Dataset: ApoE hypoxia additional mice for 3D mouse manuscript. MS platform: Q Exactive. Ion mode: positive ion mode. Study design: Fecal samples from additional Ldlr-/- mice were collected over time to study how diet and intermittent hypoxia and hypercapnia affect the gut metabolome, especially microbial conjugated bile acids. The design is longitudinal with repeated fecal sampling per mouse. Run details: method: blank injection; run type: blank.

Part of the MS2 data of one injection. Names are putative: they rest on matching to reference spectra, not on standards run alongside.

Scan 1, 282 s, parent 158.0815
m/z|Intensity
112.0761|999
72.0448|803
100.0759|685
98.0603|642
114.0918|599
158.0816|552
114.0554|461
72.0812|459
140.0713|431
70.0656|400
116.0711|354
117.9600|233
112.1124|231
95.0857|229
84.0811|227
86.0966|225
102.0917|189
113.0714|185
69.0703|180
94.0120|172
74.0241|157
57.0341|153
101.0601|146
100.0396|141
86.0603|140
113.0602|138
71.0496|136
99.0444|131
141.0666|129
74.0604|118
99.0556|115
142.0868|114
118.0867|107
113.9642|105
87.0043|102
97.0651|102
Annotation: Main product ions: 112.0761 C6H10NO+, 72.0448 C3H6NO+. Likely formula C7H11NO3 ([M+H]+, ion C7H12NO3+).
Chance of each structure for C7H11NO3 [M+H]+: 12% 2-[[(E)-pent-2-enoyl]amino]acetic acid, CCC=CC(=O)NCC(=O)O (in silico); 7% N,N-bis(2-oxopropyl)formamide, CC(=O)CN(C=O)CC(C)=O; 81% none of these

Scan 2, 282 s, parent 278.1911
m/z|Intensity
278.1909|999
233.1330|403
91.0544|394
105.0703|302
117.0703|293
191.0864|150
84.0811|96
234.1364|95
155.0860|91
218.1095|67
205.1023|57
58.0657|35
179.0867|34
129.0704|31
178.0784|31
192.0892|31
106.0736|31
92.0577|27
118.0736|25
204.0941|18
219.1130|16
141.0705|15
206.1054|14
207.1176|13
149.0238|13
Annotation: Main product ions: 233.1330 C18H17+, 105.0703 C8H9+, 91.0544 C7H7+. C20H23N, seen as [M+H]+. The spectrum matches Amitriptyline, CN(C)CCC=C1c2ccccc2CCc2ccccc21 (MSI level 2). Belongs to Benzenoids / Dibenzocycloheptenes.

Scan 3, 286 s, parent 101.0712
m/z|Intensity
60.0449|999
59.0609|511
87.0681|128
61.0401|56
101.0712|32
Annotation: Fragments: 60.0449 C2H6NO+, 59.0609 C2H7N2+. Composition C4H9N2O+; not identified further.

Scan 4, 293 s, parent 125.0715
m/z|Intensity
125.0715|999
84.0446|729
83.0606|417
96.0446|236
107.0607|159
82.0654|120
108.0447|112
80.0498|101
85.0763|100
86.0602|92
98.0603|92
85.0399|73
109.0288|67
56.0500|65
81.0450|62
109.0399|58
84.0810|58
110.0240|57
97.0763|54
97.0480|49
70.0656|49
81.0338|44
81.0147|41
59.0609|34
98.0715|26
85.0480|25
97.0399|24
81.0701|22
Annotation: Fragment formulas: 107.0607 C6H7N2+, 96.0446 C5H6NO+, 84.0446 C4H6NO+, 83.0606 C4H7N2+. Composition C6H9N2O+; not identified further.

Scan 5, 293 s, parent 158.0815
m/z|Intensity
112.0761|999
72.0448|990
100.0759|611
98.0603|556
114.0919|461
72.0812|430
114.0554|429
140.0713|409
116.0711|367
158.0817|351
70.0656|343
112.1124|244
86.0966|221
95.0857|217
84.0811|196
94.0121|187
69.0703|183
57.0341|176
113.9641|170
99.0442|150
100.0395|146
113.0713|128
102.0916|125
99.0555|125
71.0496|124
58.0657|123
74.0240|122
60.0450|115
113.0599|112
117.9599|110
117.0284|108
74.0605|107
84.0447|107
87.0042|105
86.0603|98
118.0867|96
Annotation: Fragments: 112.0761 C6H10NO+, 72.0448 C3H6NO+. Likely formula C7H11NO3 ([M+H]+, ion C7H12NO3+).
Chance of each structure for C7H11NO3 [M+H]+: 12% 2-[[(E)-pent-2-enoyl]amino]acetic acid, CCC=CC(=O)NCC(=O)O (in silico); 7% N,N-bis(2-oxopropyl)formamide, CC(=O)CN(C=O)CC(C)=O; 81% none of these

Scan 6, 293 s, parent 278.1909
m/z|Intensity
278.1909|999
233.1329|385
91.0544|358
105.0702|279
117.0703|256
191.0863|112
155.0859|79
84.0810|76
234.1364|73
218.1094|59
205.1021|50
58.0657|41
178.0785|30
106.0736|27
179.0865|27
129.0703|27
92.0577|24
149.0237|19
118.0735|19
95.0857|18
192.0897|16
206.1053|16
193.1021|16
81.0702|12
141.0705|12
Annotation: Assigned ions: 233.1329 C18H17+, 191.0863 C15H11+, 155.0859 C12H11+, 117.0703 C9H9+, 105.0702 C8H9+, 91.0544 C7H7+. Neutral formula C20H23N ([M+H]+); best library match Amitriptyline, SMILES c1cccc2c1CCc1ccccc1C2=CCCN(C)C. Class: Dibenzocycloheptenes.

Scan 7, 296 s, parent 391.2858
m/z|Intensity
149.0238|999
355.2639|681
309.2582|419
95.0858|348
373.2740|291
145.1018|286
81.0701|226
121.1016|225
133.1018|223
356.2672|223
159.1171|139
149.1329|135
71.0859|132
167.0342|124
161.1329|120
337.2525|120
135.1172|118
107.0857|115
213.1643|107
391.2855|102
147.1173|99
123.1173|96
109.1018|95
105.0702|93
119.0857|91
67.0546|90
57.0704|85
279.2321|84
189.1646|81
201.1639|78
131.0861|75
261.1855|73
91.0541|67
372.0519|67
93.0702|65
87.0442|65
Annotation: Main product ions: 355.2639 C24H35O2+, 309.2582 C23H33+, 149.0238 C8H5O3+. Composition C24H39O4+; not identified further. Likely class: Steroids and steroid derivatives.

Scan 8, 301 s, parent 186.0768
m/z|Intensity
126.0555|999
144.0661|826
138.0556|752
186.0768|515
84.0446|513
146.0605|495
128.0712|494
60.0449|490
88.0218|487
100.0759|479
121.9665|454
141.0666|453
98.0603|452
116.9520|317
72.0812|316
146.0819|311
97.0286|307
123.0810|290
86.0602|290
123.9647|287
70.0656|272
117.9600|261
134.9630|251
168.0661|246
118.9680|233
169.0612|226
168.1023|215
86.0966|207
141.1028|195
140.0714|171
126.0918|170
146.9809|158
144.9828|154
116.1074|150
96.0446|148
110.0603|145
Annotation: Fragments: 144.0661 C6H10NO3+, 138.0556 C7H8NO2+, 126.0555 C6H8NO2+, 84.0446 C4H6NO+. Composition C8H12NO4+; not identified further.
Chance of each structure: 15% N-acetylglucosamine, CC(=O)NC1C(O)OC(CO)C(O)C1O as [M+H-2H2O]+; 4% CC(=O)NC1C2OCC(O2)C(O)C1O as [M+H-H2O]+; 81% none of these

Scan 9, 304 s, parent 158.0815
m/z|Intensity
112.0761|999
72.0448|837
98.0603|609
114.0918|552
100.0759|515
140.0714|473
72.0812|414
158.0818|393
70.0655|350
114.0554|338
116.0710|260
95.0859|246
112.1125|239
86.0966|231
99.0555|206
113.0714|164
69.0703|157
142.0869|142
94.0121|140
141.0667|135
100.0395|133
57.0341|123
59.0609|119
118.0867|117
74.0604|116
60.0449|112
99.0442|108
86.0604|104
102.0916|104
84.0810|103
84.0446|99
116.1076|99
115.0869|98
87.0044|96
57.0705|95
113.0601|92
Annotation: Fragments: 112.0761 C6H10NO+, 72.0448 C3H6NO+. Likely formula C7H11NO3 ([M+H]+, ion C7H12NO3+).
Chance of each structure for C7H11NO3 [M+H]+: 12% 2-[[(E)-pent-2-enoyl]amino]acetic acid, CCC=CC(=O)NCC(=O)O (in silico); 7% N,N-bis(2-oxopropyl)formamide, CC(=O)CN(C=O)CC(C)=O; 81% none of these

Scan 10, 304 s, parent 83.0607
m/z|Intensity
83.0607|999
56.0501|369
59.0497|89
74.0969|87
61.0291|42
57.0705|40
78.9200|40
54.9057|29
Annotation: Composition C4H7N2+; not identified further. Likely class: Azoles. May be an in-source fragment.

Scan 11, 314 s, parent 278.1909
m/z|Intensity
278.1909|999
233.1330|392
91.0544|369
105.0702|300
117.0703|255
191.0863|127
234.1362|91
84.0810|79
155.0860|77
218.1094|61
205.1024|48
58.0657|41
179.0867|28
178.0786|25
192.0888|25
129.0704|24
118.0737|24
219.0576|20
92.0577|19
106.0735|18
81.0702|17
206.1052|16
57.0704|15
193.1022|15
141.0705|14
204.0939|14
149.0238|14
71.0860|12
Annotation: Fragment formulas: 233.1330 C18H17+, 191.0863 C15H11+, 117.0703 C9H9+, 105.0702 C8H9+, 91.0544 C7H7+, 84.0810 C5H10N+. [M+H]+ of Amitriptyline (C20H23N); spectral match. CN(C)CCC=C1c2ccccc2CCc2ccccc21 Regioisomers cannot be ruled out by MS2.

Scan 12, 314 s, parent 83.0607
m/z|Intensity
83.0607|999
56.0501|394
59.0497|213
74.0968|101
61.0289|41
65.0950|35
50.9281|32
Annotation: Composition C4H7N2+; not identified further. Likely class: Azoles. May be an in-source fragment.
